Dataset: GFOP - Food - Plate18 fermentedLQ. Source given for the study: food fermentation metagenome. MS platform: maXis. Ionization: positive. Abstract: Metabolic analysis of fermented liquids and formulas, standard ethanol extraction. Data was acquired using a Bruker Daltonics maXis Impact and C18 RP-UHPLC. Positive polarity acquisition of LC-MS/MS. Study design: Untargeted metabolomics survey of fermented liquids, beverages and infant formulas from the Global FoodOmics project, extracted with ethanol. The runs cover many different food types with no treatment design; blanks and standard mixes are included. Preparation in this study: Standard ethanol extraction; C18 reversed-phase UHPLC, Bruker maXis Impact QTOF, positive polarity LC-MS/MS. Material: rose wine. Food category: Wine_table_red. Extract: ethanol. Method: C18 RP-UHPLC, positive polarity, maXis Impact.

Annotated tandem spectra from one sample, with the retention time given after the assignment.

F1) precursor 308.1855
91.0547	3	C7H7+ benzyl/tropylium
119.0277	2
119.0491	14	C8H7O+
123.0440	22	C7H7O2+
124.0504	3
136.0757	100	C8H10NO+ tyrosine immonium
137.0779	12
138.0822	4
147.0443	14	C9H7O2+
165.0555	36	C9H9O3+ from *C(Cc1ccc(O)cc1)C(=O)O
182.0812	16	C9H12NO3+ from *NC(Cc1ccc(O)cc1)C(=O)O
F2) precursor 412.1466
130.0826	6
136.0764	17	C8H10NO+
162.0761	6	C6H12NO4+
175.1120	5	C12H15O+
177.0881	5	C6H13N2O4+
188.0583	34	C10H8N2O2+•
191.0697	6
192.0504	12	C6H10NO6+
193.0871	6	C11H13O3+
206.0658	6	C7H12NO6+
210.1109	6
234.0626	14	C9H8N5O3+
234.0991	9	C10H12N5O2+
246.1100	5
264.1252	5	C15H14N5+
280.1028	100	C10H18NO8+
281.1031	9
412.1480	7	C16H22N5O8+ (precursor)
F3) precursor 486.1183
130.0495	8	C5H8NO3+
145.0613	100	C5H9N2O3+
146.0640	9
153.0656	6	C7H9N2O2+
160.0057	6	C5H6NO3S+
171.1497	7	C9H19N2O+
179.0187	10	C5H7O7+
193.0276	8	C5H9N2O4S+
194.0247	7
195.0109	29	C9H7O3S+
199.0731	18
207.0116	10	C10H7O3S+
211.0708	18	C9H11N2O4+
221.0309	6
236.0368	8
237.0222	7	C11H9O4S+
264.0348	20	C8H10NO9+
411.0876	16	C17H19N2O8S+
F4) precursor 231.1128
118.0639	3
130.0657	13	C9H8N+ indolylmethyl (quinolinium)
143.0731	36	C10H9N+•
144.0806	6	C10H10N+
146.0588	9
147.0440	3
154.0640	11
155.0719	3
156.0815	10	C11H10N+
157.0889	9
158.0966	100	C11H12N+
159.0994	6
167.0745	7
168.0797	24
169.0842	3
172.0730	3
188.0664	3
214.0892	3
F5) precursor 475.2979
251.0473	100	C12H12O4P+
252.0502	5
307.1085	98
308.1094	19
363.1214	5
363.1719	83	C20H28O4P+
364.1750	15
365.1752	5
419.2373	7
F6) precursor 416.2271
84.0808	6	C5H10N+
101.0227	6	C4H5O3+
115.0373	10
116.0702	6	C5H10NO2+
123.1168	34	C9H15+
145.0506	28	C6H9O4+
159.0654	33	C7H11O4+
173.0890	5
176.0937	11
202.1080	100	C9H16NO4+
203.1121	10
216.1236	100	C10H18NO4+
217.1274	16
228.1228	5	C11H18NO4+
242.1429	7
299.1089	6
416.2277	22	C20H34NO8+ (precursor)
F7) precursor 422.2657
86.0985	7
120.0791	4
130.0683	3
131.0023	14
136.0763	100	C8H10NO+
137.0787	7
149.0111	10
160.1324	11
167.0235	6
194.1155	3
235.1427	26
236.1478	3
248.9789	3
259.1997	5
263.1435	4	C19H19O+
F8) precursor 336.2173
119.0499	8	C8H7O+
121.0645	6	C8H9O+
136.0759	100	C8H10NO+
137.0795	7
149.0105	3
151.0754	12	C9H11O2+
193.0855	13	C11H13O3+
210.1128	9	C11H16NO3+
F9) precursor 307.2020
86.0976	7	C5H12N+
103.0542	14	C8H7+
120.0807	100	C8H10N+
121.0858	13
160.1347	23
F10) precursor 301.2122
83.0621	3
84.0461	26
85.1016	3	C6H13+ from *CCCCCC
101.0723	3
129.0652	10	C5H9N2O2+
130.0501	100	C5H8NO3+ from *C(CCC(N)=O)C(=O)O
131.0537	4
147.0767	13	C5H11N2O3+ from *NC(CCC(N)=O)C(=O)O
155.1448	3
172.1689	11
173.1702	2
F11) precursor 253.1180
119.0604	3
133.0742	5
146.0855	5
147.0916	96	C9H11N2+
148.0963	11
161.0724	6
161.1071	100	C10H13N2+
162.1132	14
165.1028	17	C9H13N2O+
175.0862	18	C10H11N2O+
189.1012	10
190.1076	5
193.0991	8
207.1120	67
208.1181	7
217.0958	17
235.1076	88	C12H15N2O3+
236.1093	8
F12) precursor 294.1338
91.0544	5	C7H7+
119.0487	24	C8H7O+
136.0740	12
147.0437	100	C9H7O2+
148.0463	10
F13) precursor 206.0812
91.0550	5	C7H7+
103.0535	6	C8H7+
115.0547	11	C9H7+
116.0556	5
117.0603	7
118.0651	61	C8H8N+ from *c1c[nH]c2ccccc12
119.0672	3
130.0649	100	C9H8N+ indolylmethyl (quinolinium)
131.0694	11
132.0807	22	C9H10N+ from *Cc1c[nH]c2ccccc12
142.0648	13	C10H8N+
143.0716	22
144.0799	10
146.0607	9	C9H8NO+
149.0583	5
160.0768	7	C10H10NO+
170.0592	10
188.0722	6
F14) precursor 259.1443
130.0655	6	C9H8N+
131.0032	20
142.0674	5
143.0725	17	C10H9N+•
144.0808	4	C10H10N+
149.0119	19
154.0683	8
156.0818	5	C11H10N+
158.0966	100	C11H12N+
159.0963	6
167.0235	10
168.0814	11	C12H10N+
183.0904	12
223.0468	5

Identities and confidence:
F1 (308.1855): [M+H]+, C17H25NO4, CCCCCCCC(=O)NC(Cc1ccc(O)cc1)C(=O)O, Tyr-C8:0 [level 2]. (Organic acids and derivatives > Carboxylic acids and derivatives). RT 5.32 min.
F2 (412.1466): Likely formula C16H21N5O8 ([M+H]+, ion C16H22N5O8+). Likely class: Purine nucleosides. Estimated probability 0.95. RT 3.38 min.
Possible structures for C16H21N5O8 [M+H]+ (probability): CCOC(=O)CC(Nc1ncnc2c1ncn2C1OC(CO)C(O)C1O)C(=O)O (in silico), p=17%; CCOC(=O)C(CC(=O)O)Nc1ncnc2c1ncn2C1OC(CO)C(O)C1O (in silico), p=5%; something else, p=78%
F3 (486.1183): Likely formula C19H23N3O10S ([M+H]+, ion C19H24N3O10S+). Likely class: Carboxylic acids and derivatives. Estimated probability 0.95. RT 1.92 min.
Possible structures for C19H23N3O10S [M+H]+ (probability): NC(CCC(=O)NC(CSC(=Cc1ccc(O)c(O)c1)C(=O)O)C(=O)NCC(=O)O)C(=O)O, p=30%; NC(CCC(=O)NC(CSc1c(C=CC(=O)O)ccc(O)c1O)C(=O)NCC(=O)O)C(=O)O, p=18%; something else, p=52%
F4 (231.1128): C13H14N2O2, seen as [M+H]+. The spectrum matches Tetrahydroharman-3-carboxylic acid, CC1NC(C(=O)O)Cc2c1[nH]c1ccccc21 (MSI level 2). Class: Alkaloids and derivatives > Harmala alkaloids. RT 1.92 min.
F5 (475.2979): Likely formula C28H43O4P ([M+H]+, ion C28H44O4P+). Likely class: Organic phosphoric acids and derivatives. Estimated probability 0.90. RT 8.21 min.
Possible structures for C28H43O4P [M+H]+ (probability): bis(2,4-ditert-butylphenyl) hydrogen phosphate, CC(C)(C)c1ccc(OP(=O)(O)Oc2ccc(C(C)(C)C)cc2C(C)(C)C)c(C(C)(C)C)c1, p=30%; bis(2,6-ditert-butylphenyl) hydrogen phosphate, CC(C)(C)c1cccc(C(C)(C)C)c1OP(=O)(O)Oc1c(C(C)(C)C)cccc1C(C)(C)C, p=7%; CC(C)(C)CC(C)(C)c1ccc(OP(=O)(O)Oc2ccc(C(C)(C)CC(C)(C)C)cc2)cc1, p=4%; bis(3,5-ditert-butylphenyl) hydrogen phosphate, CC(C)(C)c1cc(OP(=O)(O)Oc2cc(C(C)(C)C)cc(C(C)(C)C)c2)cc(C(C)(C)C)c1, p=3%; something else, p=56%
F6 (416.2271): Likely formula C20H33NO8 ([M+H]+, ion C20H34NO8+). RT 3.45 min.
Possible structures for C20H33NO8 [M+H]+ (probability): COC(=O)CCC(=O)OCCN1C(C)(C)CC(OC(=O)CCC(=O)O)CC1(C)C (in silico), p=17%; something else, p=83%
F7 (422.2657): Likely formula C22H35N3O5 ([M+H]+, ion C22H36N3O5+). Likely class: Polypeptides. RT 4.52 min.
Possible structures for C22H35N3O5 [M+H]+ (probability): CCOC(=O)C(CC(C)C)NC(=O)C(NC(=O)C(N)Cc1ccc(O)cc1)C(C)C (in silico), p=12%; something else, p=88%
F8 (336.2173): Likely formula C19H29NO4 ([M+H]+, ion C19H30NO4+). Likely class: Carboxylic acids and derivatives. Estimated probability 0.98. RT 6.19 min.
Possible structures for C19H29NO4 [M+H]+ (probability): CCCCCCCC(=O)NC(Cc1ccc(O)cc1)C(=O)OCC (in silico), p=19%; C10:0 N-Acyl Tyrosine, CCCCCCCCCC(=O)NC(Cc1ccc(O)cc1)C(=O)O, p=6%; something else, p=75%
F9 (307.2020): Likely formula C17H26N2O3 ([M+H]+, ion C17H27N2O3+). Likely class: Carboxylic acids and derivatives. RT 4.55 min.
Possible structures for C17H26N2O3 [M+H]+ (probability): CCOC(=O)C(CC(C)C)NC(=O)C(N)Cc1ccccc1 (in silico), p=20%; something else, p=80%
F10 (301.2122): Putatively Gln-C10:0 (C15H28N2O4, [M+H]+): CCCCCCCCCC(=O)NC(CCC(N)=O)C(=O)O. RT 5.31 min.
F11 (253.1180): Likely formula C12H16N2O4 ([M+H]+, ion C12H17N2O4+). Likely class: Diazines. RT 3.60 min.
Possible structures for C12H16N2O4 [M+H]+ (probability): 3-ethyl-2,5-pyrazinedipropanoic acid, CCc1nc(CCC(=O)O)cnc1CCC(=O)O, p=43%; Cc1nc(CCC(=O)O)c(C)nc1CCC(=O)O, p=11%; O=C(O)CCCc1cnc(CCCC(=O)O)cn1 (in silico), p=3%; something else, p=43%
F12 (294.1338): Ion formula C15H20NO5+; adduct and structure open. RT 1.46 min.
F13 (206.0812): [M+H]+ of Indolelactic acid (C11H11NO3); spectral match. O=C(O)C(O)Cc1c[nH]c2ccccc12. Belongs to Organoheterocyclic compounds > Indoles and derivatives. RT 3.27 min.
F14 (259.1443): Likely formula C15H18N2O2 ([M+H]+, ion C15H19N2O2+). RT 4.07 min.
Possible structures for C15H18N2O2 [M+H]+ (probability): CCOC(=O)C1Cc2c([nH]c3ccccc23)C(C)N1, p=41%; CCOC(=O)C1NCc2[nH]c3ccccc3c2C1C, p=10%; CCOC(=O)C1Cc2c[nH]c3cccc(c23)C(C)N1 (in silico), p=3%; something else, p=46%
